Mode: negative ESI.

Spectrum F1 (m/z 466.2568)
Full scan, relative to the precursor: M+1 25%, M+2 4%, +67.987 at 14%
59.0126   75 C2H3O2-, 78.9578   28 O3P-, 140.0106   13 C2H7NO4P-, 152.9946   4, 196.0374   24 C5H11NO5P-,
214.0481   12 C5H13NO6P-, 220.0156   8 C10H7NO3P-, 269.1774   3, 269.2121   100 C16H29O3-, 270.2146   2,
466.2569   67 C21H41NO8P- (precursor)
Assignment: Ion formula C21H41NO8P-; adduct and structure open. Class: Glycerophospholipids. Confidence 0.98. Elutes at 479 s. Collision energy 40.

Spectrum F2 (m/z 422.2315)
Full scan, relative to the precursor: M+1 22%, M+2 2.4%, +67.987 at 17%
78.9578   6 O3P-, 140.0107   2, 196.0372   3, 214.0479   3, 225.1856   100 C14H25O2-,
226.1881   3, 422.2308   23 C19H37NO7P- (precursor)
Assignment: Lipid: LPE 14:1 (C19H38NO7P, [M-H]-). The chain is known only by its carbons and double bonds. Elutes at 468 s. Collision energy 40.

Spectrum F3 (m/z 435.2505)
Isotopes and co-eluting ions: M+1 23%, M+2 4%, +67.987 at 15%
78.9577   8 O3P-, 110.9839   6 CH4O4P-, 167.0104   6 C4H8O5P-, 185.0202   3, 225.1845   2,
267.1971   11, 267.2324   100 C17H31O2-, 268.2360   4, 311.9745   3, 435.2540   24 C21H40O7P- (precursor)
Assignment: Lipid LPA 18:1 (C21H41O7P, [M-H]-); chains and positions are not fixed. Confidence 0.94. Elutes at 462 s. Collision energy 40.

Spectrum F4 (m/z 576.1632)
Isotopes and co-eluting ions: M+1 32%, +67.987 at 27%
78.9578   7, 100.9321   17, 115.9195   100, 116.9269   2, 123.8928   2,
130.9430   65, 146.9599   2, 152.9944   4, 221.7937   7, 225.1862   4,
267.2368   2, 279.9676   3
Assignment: No confident match or formula. Elutes at 474 s. Collision energy 40.

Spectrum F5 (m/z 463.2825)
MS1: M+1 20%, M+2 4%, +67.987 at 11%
78.9577   10 O3P-, 110.9839   7 CH4O4P-, 167.0106   8 C4H8O5P-, 185.0209   3, 218.2625   5,
227.2010   5 C14H27O2-, 267.2328   4, 295.2281   7, 295.2635   100 C19H35O2-, 296.2679   4,
463.2843   31 C23H44O7P- (precursor)
Assignment: Ion C23H44O7P-, likely [M-H]- of C23H45O7P; structure open. Confidence 0.93. Elutes at 468 s. Collision energy 40.

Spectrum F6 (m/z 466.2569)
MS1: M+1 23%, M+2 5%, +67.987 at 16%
59.0126   64 C2H3O2-, 78.9577   11 O3P-, 140.0105   6 C2H7NO4P-, 196.0373   6 C5H11NO5P-, 214.0478   11 C5H13NO6P-,
218.8208   4, 269.2122   100 C16H29O3-, 270.2155   3, 466.2572   29 C21H41NO8P- (precursor)
Assignment: Ion formula C21H41NO8P-; adduct and structure open. Confidence 0.98. Elutes at 471 s. Collision energy 40.

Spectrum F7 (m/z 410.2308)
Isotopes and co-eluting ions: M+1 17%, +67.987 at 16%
78.9579   4, 213.1854   100 C13H25O2-, 214.1892   3, 218.7965   3, 410.2311   19 C18H37NO7P- (precursor)
Assignment: lysophosphatidylethanolamine; LPE 13:0; C18H38NO7P; [M-H]-. Elutes at 471 s. Collision energy 40.

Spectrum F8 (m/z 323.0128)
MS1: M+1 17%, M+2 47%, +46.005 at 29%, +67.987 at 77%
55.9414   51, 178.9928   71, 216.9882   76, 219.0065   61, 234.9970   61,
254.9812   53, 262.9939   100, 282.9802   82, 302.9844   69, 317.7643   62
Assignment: Not annotated. Elutes at 479 s. Collision energy 40.

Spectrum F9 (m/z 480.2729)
59.0126   18 C2H3O2-, 63.9077   8, 78.9578   23 O3P-, 106.0674   9, 116.0435   8,
152.9949   19 C3H6O5P-, 176.8641   8, 178.2121   7, 195.1748   8 C13H23O-, 196.0365   16 C5H11NO5P-,
209.1916   12, 225.1855   67 C14H25O2-, 237.2213   13 C16H29O-, 253.2175   13, 283.2277   100 C17H31O3-,
422.2306   18 C19H37NO7P-, 480.2722   76 C22H43NO8P- (precursor)
Assignment: Ion formula C22H43NO8P-; adduct and structure open. Confidence 0.91. Elutes at 468 s. Collision energy 40.
Possible structures for C22H44NO8P [M-H]- (probability): NCCOP(=O)(O)OCC(O)COC(=O)CCCCCCCC1CC1CCCCCCO (in silico) (0.08) | CCCCCCC1CC1CC(O)CCCCCC(=O)OCC(O)COP(=O)(O)OCCN (in silico) (0.03) | none of these (0.89)

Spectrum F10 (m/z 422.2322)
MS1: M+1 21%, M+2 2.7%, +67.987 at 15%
78.9578   13 O3P-, 140.0107   4 C2H7NO4P-, 196.0373   8 C5H11NO5P-, 225.1857   100 C14H25O2-, 226.1891   3,
422.2313   38 C19H37NO7P- (precursor)
Assignment: Fragments are those of a lysophosphatidylethanolamine. Mass fits LPE 14:1, C19H38NO7P, as [M-H]-. Elutes at 479 s. Collision energy 40.

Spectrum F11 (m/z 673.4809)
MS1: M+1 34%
56.9377   7, 78.9578   20 O3P-, 112.9837   13, 255.2325   33 C16H31O2-, 267.2323   100 C17H31O2-,
673.4820   19 C37H70O8P- (precursor)
Assignment: Ion C37H70O8P-, likely [M-H]- of C37H71O8P; structure open. Confidence 0.97. Elutes at 471 s. Collision energy 40.
Possible structures for C37H71O8P [M-H]- (probability): CCCCCCCC=CCCCCCCCC(=O)OC(COC(=O)CCCCCCCCCCCCCCC)COP(=O)(O)OC (0.16) | none of these (0.84)

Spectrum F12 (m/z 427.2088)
78.9579   9 O3P-, 86.9851   11, 112.9844   32, 152.9951   25 C3H6O5P-, 199.1694   100 C12H23O2-,
222.9600   22, 232.1741   9, 304.7106   8, 326.9870   15, 335.0927   7,
386.9839   8, 424.7602   8, 427.2093   78 C18H36O9P- (precursor)
Assignment: Ion formula C18H36O9P-; adduct and structure open. Class: Glycerophospholipids. Confidence 0.97. Elutes at 462 s. Collision energy 40.

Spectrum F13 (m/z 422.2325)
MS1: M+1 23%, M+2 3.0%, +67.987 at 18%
78.9578   4, 217.7844   3, 225.1856   100 C14H25O2-, 226.1879   3, 422.2310   16 C19H37NO7P- (precursor)
Assignment: [M-H]- of LPE 14:1, C19H38NO7P (rule-based lipid annotation). May be an in-source fragment of F9. Elutes at 466 s. Collision energy 40.

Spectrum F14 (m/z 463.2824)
78.9578   12 O3P-, 110.9838   5 CH4O4P-, 146.9374   2, 167.0099   7 C4H8O5P-, 225.1835   2,
227.2006   4 C14H27O2-, 267.2321   10 C17H31O2-, 295.2285   7, 295.2636   100 C19H35O2-, 296.2677   5,
395.2204   2, 463.2834   30 C23H44O7P- (precursor)
Assignment: Ion C23H44O7P-, likely [M-H]- of C23H45O7P; structure open. Class: Glycerophospholipids. Confidence 0.92. Elutes at 478 s. Collision energy 40.

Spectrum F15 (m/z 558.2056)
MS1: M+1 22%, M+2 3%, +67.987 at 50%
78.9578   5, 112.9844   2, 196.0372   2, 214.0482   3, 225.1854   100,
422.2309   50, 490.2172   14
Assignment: No confident match or formula. Elutes at 462 s. Collision energy 40.

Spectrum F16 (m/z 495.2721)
78.9578   25 O3P-, 112.9841   28, 152.9942   32 C3H6O5P-, 159.8505   9, 222.9597   19,
267.2329   100 C17H31O2-, 290.9478   22, 298.2462   20, 396.9991   12, 414.9821   17,
474.9857   13, 495.2728   56 C23H44O9P- (precursor)
Assignment: Ion formula C23H44O9P-; adduct and structure open. Confidence 0.97. Elutes at 462 s. Collision energy 40.

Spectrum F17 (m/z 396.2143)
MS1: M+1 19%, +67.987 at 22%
78.9578   14 O3P-, 90.9324   5, 140.0106   4 C2H7NO4P-, 146.9220   3, 192.9279   6,
196.0378   8 C5H11NO5P-, 199.1696   100 C12H23O2-, 200.1736   4, 214.0480   3, 218.7844   5,
218.8063   7, 218.8270   3, 218.8608   3, 219.0153   6, 219.0513   4,
227.2010   5, 228.2050   12, 248.0050   2, 381.0161   2, 396.2159   39 C17H35NO7P- (precursor)
Assignment: Fragments are those of a lysophosphatidylethanolamine. Mass fits LPE 12:0, C17H36NO7P, as [M-H]-. Elutes at 463 s. Collision energy 40.

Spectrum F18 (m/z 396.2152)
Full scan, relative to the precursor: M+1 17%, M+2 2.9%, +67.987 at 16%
78.9578   12 O3P-, 140.0105   3, 196.0373   8 C5H11NO5P-, 199.1698   100 C12H23O2-, 200.1731   3,
396.2151   37 C17H35NO7P- (precursor)
Assignment: lysophosphatidylethanolamine; LPE 12:0; C17H36NO7P; [M-H]-. Elutes at 461 s. Collision energy 40.

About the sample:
Source: Edwardsiella tarda
Instrument: Agilent 6470A
Treatment: control (no arginine)
Time: 5 h
Material: Bacterial cells
Medium: M9 minimal medium
Strain: ATCC 15947
Run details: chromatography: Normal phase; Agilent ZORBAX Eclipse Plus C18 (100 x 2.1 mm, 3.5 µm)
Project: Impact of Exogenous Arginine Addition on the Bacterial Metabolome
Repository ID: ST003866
